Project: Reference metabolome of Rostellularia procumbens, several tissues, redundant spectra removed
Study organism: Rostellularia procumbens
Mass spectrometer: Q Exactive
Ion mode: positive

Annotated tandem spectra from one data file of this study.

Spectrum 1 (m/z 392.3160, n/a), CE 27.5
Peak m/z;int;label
392.316;100;C24H42NO3+ (precursor)
108.081;30;C7H10N+
122.097;21;C8H12N+
306.243;12;C19H32NO2+ loss of C5H10O
81.071;8;C6H9+
79.055;7;C6H7+
67.055;6;C5H7+
94.066;6;C6H8N+
69.895;4;
120.081;4;C8H10N+
95.086;4;C7H11+
336.253;4;C20H34NO3+ loss of C4H8
55.055;4;C4H7+
246.221;3;C17H28N+
134.097;3;C9H12N+
194.154;3;C12H20NO+
274.214;3;
93.070;2;C7H9+
69.071;2;C5H9+
121.089;2;
136.113;2;C9H14N+
83.086;2;C6H11+
Assignment: Ion formula C24H42NO3+; adduct and structure open. (p = 0.98)

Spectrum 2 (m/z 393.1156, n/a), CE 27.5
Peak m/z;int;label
393.115;100;C17H22NaO9+ (precursor)
349.126;26;C16H22NaO7+ loss of CO2
307.115;3;C14H20NaO6+ loss of C3H2O3
350.129;2;
105.070;2;C8H9+
137.060;1;C8H9O2+
120.081;1;
85.029;1;
86.097;1;
127.039;1;
227.053;1;
271.044;1;
304.189;1;
Assignment: C17H22NaO9+; most likely C17H22O9 as [M+Na]+. No structure assigned. (p = 0.96)

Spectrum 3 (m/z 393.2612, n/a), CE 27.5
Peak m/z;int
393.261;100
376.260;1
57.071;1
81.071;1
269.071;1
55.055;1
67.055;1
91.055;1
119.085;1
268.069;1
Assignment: Unassigned.

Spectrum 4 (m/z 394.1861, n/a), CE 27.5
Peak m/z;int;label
137.060;100;C8H9O2+
119.049;60;C8H7O+
91.055;46;C7H7+
201.123;44;
131.049;39;C9H7O+
86.097;39;
179.070;33;C10H11O3+
161.060;31;C10H9O2+
151.075;30;C9H11O2+
147.044;27;C9H7O2+
120.081;23;
103.055;23;C8H7+
175.076;21;C11H11O2+
162.067;19;C10H10O2+•
187.076;15;C12H11O2+
205.086;15;C12H13O3+
163.075;14;C10H11O2+
309.112;14;C19H17O4+ loss of CH11NO3
138.063;14;
105.070;10;C8H9+
88.040;10;
394.183;10;C20H28NO7+ (precursor)
Assignment: Ion formula C20H28NO7+; adduct and structure open. (p = 1.00)

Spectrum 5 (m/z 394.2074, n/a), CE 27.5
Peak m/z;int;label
85.029;100;C4H5O2+
105.019;94;C3H5O4+
127.039;81;C6H7O3+
145.049;51;C6H9O4+
87.008;50;C3H3O3+
69.071;49;C5H9+
97.029;44;C5H5O2+
69.034;40;C4H5O+
231.050;31;
109.029;26;C6H5O2+
81.034;26;C5H5O+
249.061;16;C9H13O8+
99.044;14;C5H7O2+
159.029;12;C6H7O5+
55.055;8;C4H7+
55.019;7;C3H3O+
111.117;7;C8H15+
61.029;6;C2H5O2+
73.029;6;C3H5O2+
57.034;6;C3H5O+
53.039;5;C4H5+
189.040;4;C7H9O6+
Assignment: C17H32NO9+; most likely C17H28O9 as [M+NH4]+. No structure assigned. (p = 0.99).
Candidates for C17H28O9 [M+NH4]+, with the chance of each: 0.14 C=CCCCCCCOC1OC(COC(=O)CC(=O)O)C(O)C(O)C1O (in silico); 0.86 other

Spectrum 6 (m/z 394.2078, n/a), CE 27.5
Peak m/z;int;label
137.060;100;C8H9O2+
197.117;74;C11H17O3+
179.107;50;C11H15O2+
81.071;10;C6H9+
72.082;10;
120.081;9;
125.060;8;C7H9O2+
109.065;8;C7H9O+
161.096;6;C11H13O+
201.124;5;
133.101;5;C10H13+
137.095;4;C9H13O+
229.119;4;
394.204;4;C17H32NO9+ (precursor)
127.039;4;C6H7O3+
85.029;4;
84.045;4;
166.087;3;
55.019;3;
102.055;3;
166.053;3;
138.063;3;
Assignment: C17H32NO9+; most likely C17H28O9 as [M+NH4]+. No structure assigned. (p = 0.95)

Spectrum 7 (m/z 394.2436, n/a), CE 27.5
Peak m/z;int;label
137.060;100;C8H9O2+
179.143;90;C12H19O+
151.075;82;C9H11O2+
161.133;68;C12H17+
95.086;59;C7H11+
81.071;50;C6H9+
197.154;44;C12H21O2+
85.029;32;C4H5O2+
119.086;31;C9H11+
177.091;26;C11H13O2+
133.065;24;C9H9O+
105.070;23;C8H9+
69.071;21;C5H9+
67.055;20;C5H7+
133.101;18;C10H13+
341.174;18;
93.070;17;C7H9+
91.055;16;C7H7+
135.117;15;C10H15+
69.034;15;C4H5O+
127.039;14;C6H7O3+
309.149;14;
Assignment: C18H36NO8+; most likely C18H32O8 as [M+NH4]+. No structure assigned. (p = 0.95)

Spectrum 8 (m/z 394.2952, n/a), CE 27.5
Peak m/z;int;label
394.295;100;C23H40NO4+ (precursor)
57.071;68;C4H9+
292.227;62;C18H30NO2+
376.285;50;C23H38NO3+ loss of H2O
310.237;45;C18H32NO3+ loss of C5H8O
85.065;26;C5H9O+
129.091;22;C7H13O2+
319.096;19;
108.081;19;C7H10N+
126.091;12;C7H12NO+
122.097;11;C8H12N+
320.104;11;
138.091;11;C8H12NO+
351.122;9;
336.100;9;
274.216;9;C18H28NO+
377.288;7;
305.080;7;
81.071;7;C6H9+
162.091;7;C10H12NO+
365.102;7;
347.090;6;
Assignment: Ion formula C23H40NO4+; adduct and structure open. (p = 0.98)

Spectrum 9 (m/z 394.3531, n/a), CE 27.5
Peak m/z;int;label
89.060;100;
195.123;95;C8H19O5+
57.071;95;C4H9+
71.086;91;C5H11+
377.326;79;C21H45O5+ loss of NH3
85.102;50;C6H13+
133.086;37;
177.113;14;
99.117;8;C7H15+
107.071;7;C4H11O3+
320.104;7;
319.096;6;
151.097;5;C6H15O4+
69.071;5;C5H9+
378.328;5;
113.133;4;C8H17+
336.098;4;
347.093;4;
364.090;4;
83.086;4;
127.148;3;
365.106;3;
Assignment: C21H48NO5+; most likely C21H44O5 as [M+NH4]+. No structure assigned. Class: Organooxygen compounds. (p = 0.98).
Candidates for C21H44O5 [M+NH4]+, with the chance of each: 0.30 2-[2-[2-(2-tridecoxyethoxy)ethoxy]ethoxy]ethanol, CCCCCCCCCCCCCOCCOCCOCCOCCO; 0.05 2-[2-[2-[2-(11-methyldodecoxy)ethoxy]ethoxy]ethoxy]ethanol, CC(C)CCCCCCCCCCOCCOCCOCCOCCO; 0.65 other

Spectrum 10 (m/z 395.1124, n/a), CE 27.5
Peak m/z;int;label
395.113;100;C22H19O7+ (precursor)
319.096;22;C20H15O4+ loss of C2H4O3
320.104;21;C20H16O4+•
336.099;14;C20H16O5+•
351.123;13;C21H19O5+ loss of CO2
305.081;10;C19H13O4+ loss of C3H6O3
263.071;9;C17H11O3+
275.070;8;C18H11O3+
247.075;7;C17H11O2+
364.094;7;C21H16O6+•
235.075;6;C16H11O2+
278.057;6;C17H10O4+•
321.112;6;C20H17O4+ loss of C2H2O3
347.091;6;C21H15O5+ loss of CH4O2
333.075;6;C20H13O5+ loss of C2H6O2
365.102;6;C21H17O6+ loss of CH2O
276.078;6;C18H12O3+•
262.062;5;C17H10O3+•
277.085;5;
289.086;5;C19H13O3+
290.093;5;C19H14O3+•
291.065;5;C18H11O4+
Assignment: Ion formula C22H19O7+; adduct and structure open. Class: Arylnaphthalene lignans. (p = 1.00)

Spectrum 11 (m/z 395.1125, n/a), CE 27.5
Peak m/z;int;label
319.096;100;C20H15O4+ loss of C2H4O3
347.091;57;C21H15O5+ loss of CH4O2
304.073;39;C19H12O4+•
336.099;38;C20H16O5+•
332.068;36;C20H12O5+•
365.102;34;C21H17O6+ loss of CH2O
320.103;25;
305.080;20;
293.116;19;
335.091;19;C20H15O5+ loss of C2H4O2
351.122;18;C21H19O5+ loss of CO2
377.103;17;C22H17O6+ loss of H2O
321.111;17;
395.112;15;C22H19O7+ (precursor)
263.070;14;C17H11O3+
233.059;14;C16H9O2+
248.083;13;C17H12O2+•
303.065;13;C19H11O4+ loss of C3H8O3
261.055;13;C17H9O3+
363.086;12;C21H15O6+ loss of CH4O
260.083;12;C18H12O2+•
276.078;12;C18H12O3+•
Assignment: C22H19O7+; most likely C22H18O7 as [M+H]+. No structure assigned. Class: Arylnaphthalene lignans. (p = 0.89).
Candidates for C22H18O7 [M+H]+, with the chance of each: 0.21 Justicidin A, COc1cc2c(OC)c3c(c(-c4ccc5c(c4)OCO5)c2cc1OC)C(=O)OC3; 0.05 Justicidin C, COc1cc2c(OC)c3c(c(-c4ccc5c(c4)OCO5)c2cc1OC)COC3=O; 0.05 COc1cc2cc3c(c(-c4ccc5c(c4)OCO5)c2c(OC)c1OC)C(=O)OC3; 0.04 COc1cc2c(-c3ccc4c(c3)OCO4)c3c(cc2c(OC)c1OC)C(=O)OC3; 0.04 Chaihunaphthone, COc1cc2cc3c(c(-c4ccc5c(c4)OCO5)c2c(OC)c1OC)COC3=O; 0.61 other

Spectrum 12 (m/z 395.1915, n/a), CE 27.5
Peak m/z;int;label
69.071;100;C5H9+
111.117;52;C8H15+
129.128;47;C8H17O+
136.062;38;
85.029;26;C4H5O2+
127.039;16;C6H7O3+
105.019;14;C3H5O4+
69.034;13;C4H5O+
87.008;13;C3H3O3+
55.055;10;C4H7+
81.034;9;C5H5O+
97.029;8;C5H5O2+
202.159;8;
109.029;8;C6H5O2+
147.138;6;C8H19O2+
364.197;5;
315.142;4;
319.098;4;
145.050;4;C6H9O4+
315.179;4;
231.051;3;
99.045;3;
Assignment: C17H31O10+; most likely C17H30O10 as [M+H]+. No structure assigned. (p = 0.96)

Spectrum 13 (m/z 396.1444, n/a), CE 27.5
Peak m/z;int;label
365.102;100;C21H17O6+ loss of CH5N
321.112;18;C20H17O4+ loss of C2H5NO2
303.065;13;C19H11O4+ loss of C3H11NO2
291.102;9;C19H15O3+
335.091;9;C20H15O5+ loss of C2H7NO
275.071;8;C18H11O3+
247.075;6;C17H11O2+
366.106;6;
289.087;5;C19H13O3+
263.107;4;C18H15O2+
276.077;4;
260.083;4;
248.084;4;
307.096;3;
246.067;3;
347.092;3;
319.096;2;
333.076;2;
219.081;2;
Assignment: Ion formula probably C22H22NO6+. (p = 0.86)

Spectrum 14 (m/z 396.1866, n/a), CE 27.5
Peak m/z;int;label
102.092;100;
178.086;41;C10H12NO2+
137.060;37;C8H9O2+
85.029;32;C4H5O2+
361.128;28;
258.043;18;
73.029;15;C3H5O2+
189.091;15;C12H13O2+
97.029;14;C5H5O2+
199.097;12;C10H15O4+
153.091;12;C9H13O2+
57.034;11;C3H5O+
69.034;10;C4H5O+
131.049;9;C9H7O+
135.081;8;C9H11O+
145.050;8;C6H9O4+
316.153;7;
264.144;7;C11H22NO6+
115.039;7;C5H7O3+
127.039;6;C6H7O3+
79.055;6;C6H7+
163.075;6;C10H11O2+
Assignment: Ion formula C16H30NO10+; adduct and structure open. (p = 0.93)

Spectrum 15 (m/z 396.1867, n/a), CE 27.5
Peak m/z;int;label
102.092;100;
85.029;38;C4H5O2+
137.060;26;C8H9O2+
361.129;19;
73.029;18;C3H5O2+
97.029;18;C5H5O2+
189.092;13;C12H13O2+
153.091;12;C9H13O2+
69.034;12;C4H5O+
57.034;12;C3H5O+
199.096;10;C10H15O4+
115.039;9;C5H7O3+
135.080;8;C9H11O+
127.039;8;C6H7O3+
145.050;7;C6H9O4+
264.145;5;C11H22NO6+
171.102;5;C9H15O3+
61.029;5;C2H5O2+
69.071;5;C5H9+
91.055;5;C7H7+
107.086;5;C8H11+
297.112;4;
Assignment: Ion formula C16H30NO10+; adduct and structure open. (p = 0.93)

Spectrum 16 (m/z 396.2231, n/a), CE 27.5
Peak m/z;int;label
85.029;100;C4H5O2+
105.019;88;C3H5O4+
127.039;73;C6H7O3+
87.008;49;C3H3O3+
145.049;38;C6H9O4+
69.034;35;C4H5O+
97.029;30;C5H5O2+
109.029;29;C6H5O2+
231.050;25;
81.034;19;C5H5O+
249.061;11;
99.044;11;C5H7O2+
159.029;9;C6H7O5+
55.019;6;C3H3O+
61.029;6;C2H5O2+
71.050;5;C4H7O+
73.029;5;C3H5O2+
189.040;5;C7H9O6+
57.034;5;C3H5O+
53.039;4;C4H5+
81.071;4;
79.055;4;
Assignment: C17H34NO9+; most likely C17H30O9 as [M+NH4]+. No structure assigned. Class: Fatty Acyls. (p = 0.98).
Candidates for C17H30O9 [M+NH4]+, with the chance of each: 0.17 CCCCCCCCOC1OC(COC(=O)CC(=O)O)C(O)C(O)C1O (in silico); 0.83 other

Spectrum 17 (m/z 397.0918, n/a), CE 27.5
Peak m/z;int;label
137.023;100;C7H5O3+
397.091;96;C21H17O8+ (precursor)
231.065;29;C13H11O4+
259.060;29;C14H11O5+
295.096;27;C18H15O4+
323.091;27;C19H15O5+ loss of C2H2O3
353.102;19;C20H17O6+ loss of CO2
264.078;16;C17H12O3+•
107.013;12;
339.086;9;C19H15O6+ loss of C2H2O2
279.065;8;C17H11O4+
307.061;8;C18H11O5+ loss of C3H6O3
267.101;7;C17H15O3+
249.055;7;C16H9O3+
251.070;7;C16H11O3+
367.081;7;C20H15O7+ loss of CH2O
79.018;7;C5H3O+
235.075;6;C16H11O2+
291.065;6;C18H11O4+
109.029;6;C6H5O2+
236.083;6;
265.085;6;
Assignment: Ion formula C21H17O8+; adduct and structure open. (p = 0.99)

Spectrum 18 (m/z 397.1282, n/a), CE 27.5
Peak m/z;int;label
321.112;100;C20H17O4+ loss of C2H4O3
347.091;81;C21H15O5+ loss of CH6O2
332.068;36;C20H12O5+•
306.088;36;C19H14O4+•
397.128;28;C22H21O7+ (precursor)
323.091;26;C19H15O5+ loss of C3H6O2
307.096;24;
338.114;24;C20H18O5+•
293.117;23;C19H17O3+
353.138;23;C21H21O5+ loss of CO2
322.119;23;
365.102;19;C21H17O6+ loss of CH4O
263.070;19;C17H11O3+
379.118;19;C22H19O6+ loss of H2O
278.093;18;C18H14O3+•
233.059;15;C16H9O2+
337.106;13;
350.078;13;
291.101;12;C19H15O3+
291.065;11;C18H11O4+
305.080;11;C19H13O4+ loss of C3H8O3
289.050;9;
Assignment: C22H21O7+; most likely C22H20O7 as [M+H]+. No structure assigned. Class: Arylnaphthalene lignans. (p = 0.97).
Candidates for C22H20O7 [M+H]+, with the chance of each: 0.07 COc1ccc(-c2c3c(c(O)c4cc(OC)c(OC)cc24)COC3=O)cc1OC; 0.04 Cilinaphthalide a, COc1cc(-c2c3c(c(OC)c4cc(OC)c(OC)cc24)COC3=O)ccc1O; 0.04 COc1ccc(OC)c(-c2c3c(c(O)c4cc(OC)c(OC)cc24)COC3=O)c1; 0.85 other

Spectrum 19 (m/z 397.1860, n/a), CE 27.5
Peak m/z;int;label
107.086;100;C8H11+
121.101;48;C9H13+
93.070;40;C7H9+
275.164;40;C17H23O3+
119.086;34;C9H11+
69.034;34;C4H5O+
105.070;31;C8H9+
257.153;24;C17H21O2+
95.086;24;C7H11+
149.133;23;C11H17+
85.029;22;C4H5O2+
161.133;22;C12H17+
379.175;21;C20H27O7+ loss of H2O
397.181;20;
91.055;19;C7H7+
135.117;19;C10H15+
81.071;17;C6H9+
179.143;17;C12H19O+
147.117;16;C11H15+
109.102;16;C8H13+
159.117;16;C12H15+
81.034;15;C5H5O+
Assignment: C20H29O8+; most likely C20H28O8 as [M+H]+. No structure assigned. (p = 0.78)

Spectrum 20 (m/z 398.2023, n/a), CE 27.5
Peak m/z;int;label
201.112;100;C10H17O4+
85.029;88;C4H5O2+
115.039;53;C5H7O3+
69.071;48;C5H9+
97.029;47;C5H5O2+
96.069;46;
97.077;46;
109.076;46;
133.050;45;C5H9O4+
69.034;45;C4H5O+
126.103;45;
137.096;42;C9H13O+
73.029;40;C3H5O2+
119.086;40;C9H11+
145.050;37;C6H9O4+
170.092;30;
57.034;29;C3H5O+
163.060;25;C6H11O5+
87.045;24;C4H7O2+
127.039;19;C6H7O3+
125.071;19;
95.086;17;C7H11+
Assignment: C16H32NO10+; most likely C16H28O10 as [M+NH4]+. No structure assigned. (p = 0.96)

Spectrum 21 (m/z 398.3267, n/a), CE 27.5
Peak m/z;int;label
335.258;100;C21H35O3+ loss of C2H9NO
317.248;81;C21H33O2+ loss of C2H11NO2
165.128;32;C11H17O+
81.070;17;C6H9+
109.065;16;C7H9O+
95.086;14;C7H11+
99.081;14;C6H11O+
289.253;13;C20H33O+
71.086;13;C5H11+
69.071;12;C5H9+
67.055;11;C5H7+
91.055;11;C7H7+
93.070;9;C7H9+
105.070;9;C8H9+
119.086;9;C9H11+
55.055;7;C4H7+
370.241;7;
318.251;7;
209.191;7;C14H25O+
83.086;6;C6H11+
336.260;6;
133.102;6;C10H13+
Assignment: C23H44NO4+; most likely C23H40O4 as [M+NH4]+. No structure assigned. (p = 0.96)

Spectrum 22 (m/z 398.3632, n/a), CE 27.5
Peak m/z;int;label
60.045;100;C2H6NO+
398.363;51;C24H48NO3+ (precursor)
300.290;38;C18H38NO2+ loss of C6H10O
142.123;29;C8H16NO+
282.279;24;C18H36NO+
55.055;12;C4H7+
83.086;9;C6H11+
81.071;8;C6H9+
56.050;8;C3H6N+
95.086;7;C7H11+
69.071;6;C5H9+
57.071;5;C4H9+
67.055;5;C5H7+
270.278;4;
93.071;4;
79.055;4;
264.269;3;
252.269;3;
301.294;3;
380.352;3;
82.066;2;
71.086;2;
Assignment: Ion formula C24H48NO3+; adduct and structure open. (p = 0.97)

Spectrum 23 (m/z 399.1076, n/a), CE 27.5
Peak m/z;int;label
282.052;100;C16H10O5+•
281.044;60;C16H9O5+
381.097;21;C21H17O7+ loss of H2O
201.055;16;C12H9O3+
224.046;8;
143.049;7;C10H7O+
367.081;6;C20H15O7+ loss of CH4O
251.070;6;C16H11O3+
173.060;5;C11H9O2+
283.056;5;
321.075;5;C19H13O5+ loss of C2H6O3
291.065;5;C18H11O4+
115.054;5;C9H7+
279.065;4;C17H11O4+
309.076;4;C18H13O5+ loss of C3H6O3
225.054;4;
263.070;4;
223.039;4;
252.041;4;
205.065;3;
196.052;3;
303.065;3;
Assignment: Ion formula C21H19O8+; adduct and structure open. (p = 0.99)

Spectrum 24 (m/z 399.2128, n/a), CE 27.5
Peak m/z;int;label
399.212;100;C19H31N2O7+ (precursor)
171.076;57;C7H11N2O3+
125.071;26;C6H9N2O+
96.069;17;
97.077;5;C5H9N2+
353.207;4;C18H29N2O5+ loss of CH2O2
106.065;3;C7H8N+
85.029;2;C4H5O2+
209.092;2;C10H13N2O3+
95.061;2;
70.066;2;
86.097;2;
172.080;2;
79.055;1;
81.071;1;
67.055;1;
251.102;1;
Assignment: Formula C19H30N2O7 ([M+H]+), rings plus double bonds: 6. No structure assigned.

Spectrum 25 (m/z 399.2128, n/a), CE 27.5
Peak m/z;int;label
399.212;100;C19H31N2O7+ (precursor)
171.076;65;C7H11N2O3+
125.071;29;C6H9N2O+
96.069;21;
97.077;6;C5H9N2+
85.029;3;C4H5O2+
109.076;2;
353.205;2;
67.055;2;
81.070;2;
95.061;2;
70.066;2;
172.080;2;
382.233;2;
109.102;1;
81.034;1;
170.092;1;
105.070;1;
Assignment: Ion C19H31N2O7+; neutral C19H30N2O7, RDBE 6; structure open.
